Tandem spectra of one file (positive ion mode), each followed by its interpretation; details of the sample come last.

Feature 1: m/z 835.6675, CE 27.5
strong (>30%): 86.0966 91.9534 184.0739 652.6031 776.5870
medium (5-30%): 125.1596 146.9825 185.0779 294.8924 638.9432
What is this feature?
Composition C47H93N2NaO6P+; not identified further. Retention time: 14.6 min.
Peak formulas, by exact mass: m/z 146.9825 C2H5NaO4P+; m/z 86.0966 C5H12N+

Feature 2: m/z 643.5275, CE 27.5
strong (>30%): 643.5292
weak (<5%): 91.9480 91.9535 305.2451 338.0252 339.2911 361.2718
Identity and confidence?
C39H72NaO5+; most likely C39H72O5 as [M+Na]+. No structure assigned. Likely class: Glycerolipids. Retention time: 14.7 min.
Peak formulas, by exact mass: m/z 643.5292 precursor; m/z 361.2718 C21H38NaO3+; m/z 339.2911 C21H39O3+; m/z 305.2451 C18H34NaO2+

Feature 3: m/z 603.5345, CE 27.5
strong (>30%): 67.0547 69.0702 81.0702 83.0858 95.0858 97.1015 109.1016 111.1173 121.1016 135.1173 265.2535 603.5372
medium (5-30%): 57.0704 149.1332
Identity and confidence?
C39H71O4+; most likely C39H72O5 as [M+H-H2O]+. No structure assigned. Likely class: Glycerolipids. Retention time: 14.7 min.
Peak formulas, by exact mass: m/z 603.5372 precursor; m/z 265.2535 C18H33O+; m/z 149.1332 C11H17+; m/z 135.1173 C10H15+; m/z 121.1016 C9H13+; m/z 111.1173 C8H15+; m/z 109.1016 C8H13+; m/z 97.1015 C7H13+; m/z 95.0858 C7H11+; m/z 83.0858 C6H11+; m/z 81.0702 C6H9+; m/z 69.0702 C5H9+; m/z 67.0547 C5H7+; m/z 57.0704 C4H9+

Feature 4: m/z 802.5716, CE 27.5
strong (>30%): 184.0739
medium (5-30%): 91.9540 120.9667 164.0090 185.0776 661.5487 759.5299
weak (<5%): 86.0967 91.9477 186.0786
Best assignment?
Composition C45H82NNaO7P+; not identified further. Likely class: Glycerophospholipids. Another ion of the same compound would help confirm this. Retention time: 14.8 min.
Peak formulas, by exact mass: m/z 759.5299 C43H77NaO7P+; m/z 164.0090 C2H8NNaO4P+; m/z 86.0967 C5H12N+

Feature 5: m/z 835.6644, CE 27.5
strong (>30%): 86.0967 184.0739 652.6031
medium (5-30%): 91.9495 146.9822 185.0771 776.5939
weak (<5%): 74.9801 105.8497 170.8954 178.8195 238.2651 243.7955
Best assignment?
C47H93N2NaO6P+; most likely C47H93N2O6P as [M+Na]+. No structure assigned. Likely class: Sphingolipids. Retention time: 16.0 min.
Peak formulas, by exact mass: m/z 776.5939 C44H84NNaO6P+; m/z 146.9822 C2H5NaO4P+; m/z 86.0967 C5H12N+

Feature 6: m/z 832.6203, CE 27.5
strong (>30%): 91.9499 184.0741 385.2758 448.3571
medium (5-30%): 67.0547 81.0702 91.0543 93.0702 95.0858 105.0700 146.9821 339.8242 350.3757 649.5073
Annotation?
Composition C49H87NO7P+; not identified further. Likely class: Glycerophospholipids. Retention time: 16.1 min.
Peak formulas, by exact mass: m/z 385.2758 C25H37O3+; m/z 184.0741 C5H15NO4P+; m/z 105.0700 C8H9+; m/z 95.0858 C7H11+; m/z 93.0702 C7H9+; m/z 91.0543 C7H7+; m/z 81.0702 C6H9+; m/z 67.0547 C5H7+

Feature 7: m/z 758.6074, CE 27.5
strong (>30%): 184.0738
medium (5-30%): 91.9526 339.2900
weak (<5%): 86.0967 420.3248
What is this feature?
Composition C43H85NO7P+; not identified further. Likely class: Glycerophospholipids. Retention time: 16.3 min.
Peak formulas, by exact mass: m/z 420.3248 C22H47NO4P+; m/z 339.2900 C21H39O3+; m/z 184.0738 C5H15NO4P+

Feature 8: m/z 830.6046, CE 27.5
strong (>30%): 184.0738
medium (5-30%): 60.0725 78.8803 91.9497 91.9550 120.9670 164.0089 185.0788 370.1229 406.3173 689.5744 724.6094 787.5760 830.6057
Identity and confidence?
Composition C47H86NNaO7P+; not identified further. Another ion of the same compound would help confirm this. Retention time: 16.4 min.
Peak formulas, by exact mass: m/z 830.6057 precursor; m/z 164.0089 C2H8NNaO4P+

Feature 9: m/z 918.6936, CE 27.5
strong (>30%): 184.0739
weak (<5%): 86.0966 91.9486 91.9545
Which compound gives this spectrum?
Fragments are those of a phosphatidylcholine. Mass fits PC 46:6, C54H96NO8P, as [M+H]+. Only the total of carbons and double bonds is known. Retention time: 16.6 min.
Peak formulas, by exact mass: m/z 184.0739 C5H15NO4P+; m/z 86.0966 C5H12N+

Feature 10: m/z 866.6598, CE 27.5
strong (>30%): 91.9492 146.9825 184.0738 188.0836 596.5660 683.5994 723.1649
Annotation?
Composition C48H94NNaO8P+; not identified further. Likely class: Glycerophospholipids. Retention time: 16.9 min.
Peak formulas, by exact mass: m/z 596.5660 C37H74NO4+; m/z 146.9825 C2H5NaO4P+

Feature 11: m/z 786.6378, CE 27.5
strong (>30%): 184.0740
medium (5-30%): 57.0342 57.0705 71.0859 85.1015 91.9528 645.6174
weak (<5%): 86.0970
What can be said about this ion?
Composition C45H89NO7P+; not identified further. Likely class: Glycerophospholipids. Retention time: 17.0 min.
Peak formulas, by exact mass: m/z 645.6174 C43H81O3+; m/z 184.0740 C5H15NO4P+; m/z 86.0970 C5H12N+; m/z 85.1015 C6H13+; m/z 71.0859 C5H11+; m/z 57.0705 C4H9+; m/z 57.0342 C3H5O+

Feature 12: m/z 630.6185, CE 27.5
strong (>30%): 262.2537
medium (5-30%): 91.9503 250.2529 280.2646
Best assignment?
C42H80NO2+; most likely C42H81NO3 as [M+H-H2O]+. No structure assigned. Retention time: 17.0 min.
Peak formulas, by exact mass: m/z 280.2646 C18H34NO+; m/z 262.2537 C18H32N+; m/z 250.2529 C17H32N+

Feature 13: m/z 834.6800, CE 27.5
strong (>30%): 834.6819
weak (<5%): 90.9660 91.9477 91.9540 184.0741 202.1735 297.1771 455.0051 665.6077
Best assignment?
Not annotated. Retention time: 17.1 min.

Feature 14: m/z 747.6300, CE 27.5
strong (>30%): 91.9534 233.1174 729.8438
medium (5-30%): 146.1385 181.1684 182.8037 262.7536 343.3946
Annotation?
No confident match or formula. Retention time: 17.4 min.

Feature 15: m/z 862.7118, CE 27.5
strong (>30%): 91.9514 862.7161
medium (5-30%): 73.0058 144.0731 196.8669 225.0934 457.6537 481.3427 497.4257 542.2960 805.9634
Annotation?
Not annotated. Retention time: 18.1 min.

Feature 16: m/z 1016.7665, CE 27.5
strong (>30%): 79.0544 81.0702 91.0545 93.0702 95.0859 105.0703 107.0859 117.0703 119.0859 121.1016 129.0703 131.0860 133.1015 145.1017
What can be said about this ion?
C67H102NO6+; most likely C67H98O6 as [M+NH4]+. No structure assigned. Retention time: 18.6 min.
Peak formulas, by exact mass: m/z 145.1017 C11H13+; m/z 133.1015 C10H13+; m/z 131.0860 C10H11+; m/z 129.0703 C10H9+; m/z 121.1016 C9H13+; m/z 119.0859 C9H11+; m/z 117.0703 C9H9+; m/z 107.0859 C8H11+; m/z 105.0703 C8H9+; m/z 95.0859 C7H11+; m/z 93.0702 C7H9+; m/z 91.0545 C7H7+; m/z 81.0702 C6H9+; m/z 79.0544 C6H7+

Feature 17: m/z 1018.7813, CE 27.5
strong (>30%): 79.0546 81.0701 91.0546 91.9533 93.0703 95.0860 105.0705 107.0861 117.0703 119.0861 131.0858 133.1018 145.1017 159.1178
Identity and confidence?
Composition C67H104NO6+; not identified further. Likely class: Glycerolipids. Retention time: 18.9 min.
Peak formulas, by exact mass: m/z 159.1178 C12H15+; m/z 145.1017 C11H13+; m/z 133.1018 C10H13+; m/z 131.0858 C10H11+; m/z 119.0861 C9H11+; m/z 117.0703 C9H9+; m/z 107.0861 C8H11+; m/z 105.0705 C8H9+; m/z 95.0860 C7H11+; m/z 93.0703 C7H9+; m/z 91.0546 C7H7+; m/z 81.0701 C6H9+; m/z 79.0546 C6H7+

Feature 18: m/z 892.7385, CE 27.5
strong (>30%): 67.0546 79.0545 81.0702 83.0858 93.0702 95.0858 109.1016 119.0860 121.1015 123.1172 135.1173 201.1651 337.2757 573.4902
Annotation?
Composition C57H98NO6+; not identified further. Likely class: Glycerolipids. Retention time: 19.1 min.
Peak formulas, by exact mass: m/z 573.4902 C37H65O4+; m/z 337.2757 C21H37O3+; m/z 201.1651 C15H21+; m/z 135.1173 C10H15+; m/z 123.1172 C9H15+; m/z 121.1015 C9H13+; m/z 119.0860 C9H11+; m/z 109.1016 C8H13+; m/z 95.0858 C7H11+; m/z 93.0702 C7H9+; m/z 83.0858 C6H11+; m/z 81.0702 C6H9+; m/z 79.0545 C6H7+; m/z 67.0546 C5H7+

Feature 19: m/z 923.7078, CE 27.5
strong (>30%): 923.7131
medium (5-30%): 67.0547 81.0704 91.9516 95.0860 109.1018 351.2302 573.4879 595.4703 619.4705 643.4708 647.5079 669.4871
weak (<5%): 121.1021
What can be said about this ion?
Ion formula probably C59H96NaO6+. Retention time: 19.4 min.
Peak formulas, by exact mass: m/z 923.7131 precursor; m/z 647.5079 C43H67O4+; m/z 351.2302 C22H32NaO2+; m/z 121.1021 C9H13+; m/z 109.1018 C8H13+; m/z 95.0860 C7H11+; m/z 81.0704 C6H9+; m/z 67.0547 C5H7+

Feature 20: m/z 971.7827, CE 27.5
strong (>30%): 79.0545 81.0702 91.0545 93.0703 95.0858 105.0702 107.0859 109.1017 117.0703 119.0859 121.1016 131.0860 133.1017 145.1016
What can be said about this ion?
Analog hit: TG 58:11 | [M+NH4]+ | delta +29.0265 | +CH3N. Formula C62H99NO6, [M+NH4]+. The link is tentative. Retention time: 19.4 min.
Peak formulas, by exact mass: m/z 145.1016 C11H13+; m/z 133.1017 C10H13+; m/z 131.0860 C10H11+; m/z 121.1016 C9H13+; m/z 119.0859 C9H11+; m/z 117.0703 C9H9+; m/z 109.1017 C8H13+; m/z 107.0859 C8H11+; m/z 105.0702 C8H9+; m/z 95.0858 C7H11+; m/z 93.0703 C7H9+; m/z 91.0545 C7H7+

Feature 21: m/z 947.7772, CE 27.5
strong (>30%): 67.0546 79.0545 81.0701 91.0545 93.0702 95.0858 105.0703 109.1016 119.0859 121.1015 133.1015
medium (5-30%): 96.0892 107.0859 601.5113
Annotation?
Composition C60H103N2O6+; not identified further. Another ion of the same compound would help confirm this. Retention time: 19.4 min.
Peak formulas, by exact mass: m/z 601.5113 C41H65N2O+; m/z 133.1015 C10H13+; m/z 121.1015 C9H13+; m/z 119.0859 C9H11+; m/z 109.1016 C8H13+; m/z 107.0859 C8H11+; m/z 105.0703 C8H9+; m/z 95.0858 C7H11+; m/z 93.0702 C7H9+; m/z 91.0545 C7H7+; m/z 81.0701 C6H9+; m/z 79.0545 C6H7+; m/z 67.0546 C5H7+

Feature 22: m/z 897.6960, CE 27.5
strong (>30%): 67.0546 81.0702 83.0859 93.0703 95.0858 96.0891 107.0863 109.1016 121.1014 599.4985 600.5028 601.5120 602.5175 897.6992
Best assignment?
Ion formula probably C57H94NaO6+. Retention time: 19.4 min.
Peak formulas, by exact mass: m/z 897.6992 precursor; m/z 121.1014 C9H13+; m/z 109.1016 C8H13+; m/z 107.0863 C8H11+; m/z 95.0858 C7H11+; m/z 93.0703 C7H9+; m/z 83.0859 C6H11+; m/z 81.0702 C6H9+; m/z 67.0546 C5H7+

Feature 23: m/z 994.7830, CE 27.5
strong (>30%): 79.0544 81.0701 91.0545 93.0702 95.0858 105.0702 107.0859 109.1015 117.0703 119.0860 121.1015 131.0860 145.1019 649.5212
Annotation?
Ion formula probably C65H104NO6+. Retention time: 19.4 min.
Peak formulas, by exact mass: m/z 649.5212 C43H69O4+; m/z 145.1019 C11H13+; m/z 131.0860 C10H11+; m/z 121.1015 C9H13+; m/z 119.0860 C9H11+; m/z 117.0703 C9H9+; m/z 109.1015 C8H13+; m/z 107.0859 C8H11+; m/z 105.0702 C8H9+; m/z 95.0858 C7H11+; m/z 93.0702 C7H9+; m/z 91.0545 C7H7+; m/z 81.0701 C6H9+; m/z 79.0544 C6H7+

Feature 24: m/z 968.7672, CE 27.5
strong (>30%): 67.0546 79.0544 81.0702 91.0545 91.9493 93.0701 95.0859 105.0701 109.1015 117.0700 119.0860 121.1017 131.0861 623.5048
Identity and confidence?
Ion formula probably C63H102NO6+. Retention time: 19.5 min.
Peak formulas, by exact mass: m/z 623.5048 C41H67O4+; m/z 131.0861 C10H11+; m/z 121.1017 C9H13+; m/z 119.0860 C9H11+; m/z 117.0700 C9H9+; m/z 109.1015 C8H13+; m/z 105.0701 C8H9+; m/z 95.0859 C7H11+; m/z 93.0701 C7H9+; m/z 91.0545 C7H7+; m/z 81.0702 C6H9+; m/z 79.0544 C6H7+; m/z 67.0546 C5H7+

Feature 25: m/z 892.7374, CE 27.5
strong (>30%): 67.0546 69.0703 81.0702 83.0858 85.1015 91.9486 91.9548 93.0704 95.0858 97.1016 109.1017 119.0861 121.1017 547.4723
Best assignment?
Composition C57H98NO6+; not identified further. Likely class: Glycerolipids. Retention time: 19.5 min.
Peak formulas, by exact mass: m/z 547.4723 C35H63O4+; m/z 121.1017 C9H13+; m/z 119.0861 C9H11+; m/z 109.1017 C8H13+; m/z 97.1016 C7H13+; m/z 95.0858 C7H11+; m/z 93.0704 C7H9+; m/z 85.1015 C6H13+; m/z 83.0858 C6H11+; m/z 81.0702 C6H9+; m/z 69.0703 C5H9+; m/z 67.0546 C5H7+

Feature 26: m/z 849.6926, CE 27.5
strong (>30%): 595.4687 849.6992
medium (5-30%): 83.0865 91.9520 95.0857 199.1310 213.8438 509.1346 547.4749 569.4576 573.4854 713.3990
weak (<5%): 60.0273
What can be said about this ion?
Ion formula probably C53H94NaO6+. Retention time: 19.6 min.
Peak formulas, by exact mass: m/z 849.6992 precursor; m/z 595.4687 C37H64NaO4+; m/z 573.4854 C35H66NaO4+; m/z 199.1310 C9H20NaO3+; m/z 95.0857 C7H11+; m/z 83.0865 C6H11+

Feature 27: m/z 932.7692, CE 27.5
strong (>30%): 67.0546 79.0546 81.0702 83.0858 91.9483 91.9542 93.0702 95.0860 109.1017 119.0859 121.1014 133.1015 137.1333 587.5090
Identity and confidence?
Composition C60H102NO6+; not identified further. Likely class: Glycerolipids. Retention time: 19.8 min.
Peak formulas, by exact mass: m/z 137.1333 C10H17+; m/z 133.1015 C10H13+; m/z 121.1014 C9H13+; m/z 119.0859 C9H11+; m/z 109.1017 C8H13+; m/z 95.0860 C7H11+; m/z 93.0702 C7H9+; m/z 83.0858 C6H11+; m/z 81.0702 C6H9+; m/z 79.0546 C6H7+; m/z 67.0546 C5H7+

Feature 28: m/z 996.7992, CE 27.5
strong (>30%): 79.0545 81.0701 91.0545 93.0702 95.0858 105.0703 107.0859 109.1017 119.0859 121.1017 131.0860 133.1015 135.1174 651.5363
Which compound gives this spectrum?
Composition C65H106NO6+; not identified further. Likely class: Glycerolipids. Retention time: 19.8 min.
Peak formulas, by exact mass: m/z 651.5363 C43H71O4+; m/z 135.1174 C10H15+; m/z 133.1015 C10H13+; m/z 131.0860 C10H11+; m/z 121.1017 C9H13+; m/z 119.0859 C9H11+; m/z 109.1017 C8H13+; m/z 107.0859 C8H11+; m/z 105.0703 C8H9+; m/z 95.0858 C7H11+; m/z 93.0702 C7H9+; m/z 91.0545 C7H7+; m/z 81.0701 C6H9+; m/z 79.0545 C6H7+

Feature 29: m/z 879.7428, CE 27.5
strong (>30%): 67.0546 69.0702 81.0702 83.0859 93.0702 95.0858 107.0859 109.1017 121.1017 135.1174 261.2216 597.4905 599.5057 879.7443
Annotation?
C57H99O6+; most likely C57H98O6 as [M+H]+. No structure assigned. Likely class: Glycerolipids. Retention time: 20.0 min.
Peak formulas, by exact mass: m/z 879.7443 precursor; m/z 599.5057 C39H67O4+; m/z 597.4905 C39H65O4+; m/z 261.2216 C18H29O+; m/z 135.1174 C10H15+; m/z 121.1017 C9H13+; m/z 109.1017 C8H13+; m/z 107.0859 C8H11+; m/z 95.0858 C7H11+; m/z 93.0702 C7H9+; m/z 83.0859 C6H11+; m/z 81.0702 C6H9+; m/z 69.0702 C5H9+; m/z 67.0546 C5H7+

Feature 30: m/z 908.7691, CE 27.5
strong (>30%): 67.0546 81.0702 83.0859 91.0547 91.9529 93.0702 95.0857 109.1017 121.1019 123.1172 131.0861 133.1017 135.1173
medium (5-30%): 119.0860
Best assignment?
Ion formula probably C58H102NO6+. Retention time: 20.1 min.
Peak formulas, by exact mass: m/z 135.1173 C10H15+; m/z 133.1017 C10H13+; m/z 131.0861 C10H11+; m/z 123.1172 C9H15+; m/z 121.1019 C9H13+; m/z 119.0860 C9H11+; m/z 109.1017 C8H13+; m/z 95.0857 C7H11+; m/z 93.0702 C7H9+; m/z 91.0547 C7H7+; m/z 83.0859 C6H11+; m/z 81.0702 C6H9+; m/z 67.0546 C5H7+

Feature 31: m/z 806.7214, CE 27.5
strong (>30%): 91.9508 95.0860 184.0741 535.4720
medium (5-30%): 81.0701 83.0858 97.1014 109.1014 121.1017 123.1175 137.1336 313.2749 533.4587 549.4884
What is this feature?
Formula only (level 4): ion C50H96NO6+; adduct uncertain. Retention time: 20.1 min.
Peak formulas, by exact mass: m/z 549.4884 C35H65O4+; m/z 535.4720 C34H63O4+; m/z 533.4587 C34H61O4+; m/z 313.2749 C19H37O3+; m/z 184.0741 C9H12O4+•; m/z 137.1336 C10H17+; m/z 123.1175 C9H15+; m/z 121.1017 C9H13+; m/z 109.1014 C8H13+; m/z 97.1014 C7H13+; m/z 95.0860 C7H11+; m/z 83.0858 C6H11+; m/z 81.0701 C6H9+

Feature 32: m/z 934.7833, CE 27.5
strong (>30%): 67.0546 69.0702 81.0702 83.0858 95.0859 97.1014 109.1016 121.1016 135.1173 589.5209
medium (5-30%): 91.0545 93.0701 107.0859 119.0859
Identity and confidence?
C60H104NO6+; most likely C60H100O6 as [M+NH4]+. No structure assigned. Retention time: 20.2 min.
Peak formulas, by exact mass: m/z 589.5209 C38H69O4+; m/z 135.1173 C10H15+; m/z 121.1016 C9H13+; m/z 119.0859 C9H11+; m/z 109.1016 C8H13+; m/z 107.0859 C8H11+; m/z 97.1014 C7H13+; m/z 95.0859 C7H11+; m/z 93.0701 C7H9+; m/z 91.0545 C7H7+; m/z 83.0858 C6H11+; m/z 81.0702 C6H9+; m/z 69.0702 C5H9+; m/z 67.0546 C5H7+

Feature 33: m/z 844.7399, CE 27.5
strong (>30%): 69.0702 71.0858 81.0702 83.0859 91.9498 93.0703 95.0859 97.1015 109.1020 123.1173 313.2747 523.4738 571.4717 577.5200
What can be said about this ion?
Composition C53H98NO6+; not identified further. Likely class: Glycerolipids. Retention time: 20.2 min.
Peak formulas, by exact mass: m/z 577.5200 C37H69O4+; m/z 571.4717 C37H63O4+; m/z 523.4738 C33H63O4+; m/z 313.2747 C19H37O3+; m/z 123.1173 C9H15+; m/z 109.1020 C8H13+; m/z 97.1015 C7H13+; m/z 95.0859 C7H11+; m/z 93.0703 C7H9+; m/z 83.0859 C6H11+; m/z 81.0702 C6H9+; m/z 71.0858 C5H11+; m/z 69.0702 C5H9+

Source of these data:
Organism or sample type: Mus musculus
Mass spectrometer: Thermo Q Exactive Orbitrap
Treatment: dimethyl fumarate
Material: blood plasma
Medium: control diet
Sample metadata: chromatography: Reversed phase; Thermo Acclaim C30 (150 x 2.1mm,3um); diet: ctrl; sample source: Plasma
Dataset: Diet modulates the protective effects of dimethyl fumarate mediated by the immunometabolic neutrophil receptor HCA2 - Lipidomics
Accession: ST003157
